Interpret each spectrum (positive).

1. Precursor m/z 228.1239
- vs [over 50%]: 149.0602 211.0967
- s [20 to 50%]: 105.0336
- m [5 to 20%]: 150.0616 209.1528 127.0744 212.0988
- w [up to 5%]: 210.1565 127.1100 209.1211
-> Ion C11H18NO4+, likely [M+NH4]+ of C11H14O4; structure open. Estimated probability 0.96. RT = 3.5 min.
Fragment ions: 105.0336: C7H5O+ | 127.0744: C7H11O2+ | 149.0602: C9H9O2+ (C2H9NO2 lost) | 211.0967: C11H15O4+ (NH3 lost)
Candidates for C11H14O4 [M+NH4]+, with the chance of each: 2-(2-Hydroxyethoxy)ethyl benzoate, O=C(OCCOCCO)c1ccccc1: 53% | not listed: 47%

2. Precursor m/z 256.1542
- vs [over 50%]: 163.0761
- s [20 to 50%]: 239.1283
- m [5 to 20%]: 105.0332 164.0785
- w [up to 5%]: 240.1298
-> Ion formula C13H22NO4+; adduct and structure open. Estimated probability 1.00. RT = 4.1 min.
Fragment ions: 105.0332: C7H5O+ | 163.0761: C10H11O2+ (C3H11NO2 lost) | 239.1283: C13H19O4+ (NH3 lost)

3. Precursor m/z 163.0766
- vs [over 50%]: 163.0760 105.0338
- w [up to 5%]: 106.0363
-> Ion formula C10H11O2+; adduct and structure open. Possibly formed in the source. Estimated probability 1.00. RT = 4.1 min.
Fragment ions: 105.0338: C7H5O+ (C3H6O lost) | 163.0760: C10H11O2+ (precursor)

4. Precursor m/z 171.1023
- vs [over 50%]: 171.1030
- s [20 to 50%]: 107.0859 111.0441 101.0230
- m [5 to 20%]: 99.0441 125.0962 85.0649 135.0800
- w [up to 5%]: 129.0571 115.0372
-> Ion formula C9H15O3+; adduct and structure open. Estimated probability 1.00. RT = 4.1 min.
Fragment ions: 85.0649: C5H9O+ (C4H6O2 lost) | 99.0441: C5H7O2+ (C4H8O lost) | 101.0230: C4H5O3+ (C5H10 lost) | 107.0859: C8H11+ (CH2O2 + H2O lost) | 111.0441: C6H7O2+ (C3H8O lost) | 125.0962: C8H13O+ (CH2O2 lost) | 135.0800: C9H11O+ (2 H2O lost) | 171.1030: C9H15O3+ (precursor)

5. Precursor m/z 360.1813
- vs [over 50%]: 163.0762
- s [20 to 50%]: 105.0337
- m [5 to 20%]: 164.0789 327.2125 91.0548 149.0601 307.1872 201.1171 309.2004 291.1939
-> Ion formula C20H26NO5+; adduct and structure open. Estimated probability 0.96. RT = 4.6 min.
Fragment ions: 91.0548: C7H7+ | 105.0337: C7H5O+ | 149.0601: C9H9O2+ | 163.0762: C10H11O2+

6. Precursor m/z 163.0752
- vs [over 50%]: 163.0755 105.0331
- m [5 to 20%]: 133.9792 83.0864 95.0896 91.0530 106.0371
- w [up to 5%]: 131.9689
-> Ion C10H11O2+, likely [M+H]+ of C10H10O2; structure open. Estimated probability 0.96. RT = 4.7 min.
Fragment ions: 105.0331: C7H5O+ (C3H6O lost) | 163.0755: C10H11O2+ (precursor)
Candidates for C10H10O2 [M+H]+, with the chance of each: Benzoylacetone, CC(=O)CC(=O)c1ccccc1: 30% | Allyl benzoate, C=CCOC(=O)c1ccccc1: 12% | 3-methyl-2,4-benzodioxepine, CC1OC=c2ccccc2=CO1: 11% | not listed: 47%

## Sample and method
Organism or sample type: Homo sapiens
Mass spectrometer: maXis
Preparation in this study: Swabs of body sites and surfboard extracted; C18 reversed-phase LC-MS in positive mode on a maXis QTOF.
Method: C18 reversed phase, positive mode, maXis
Material: skin swab: Hand
Title: Surferbiome Ireland
Keywords: surfer, american gut
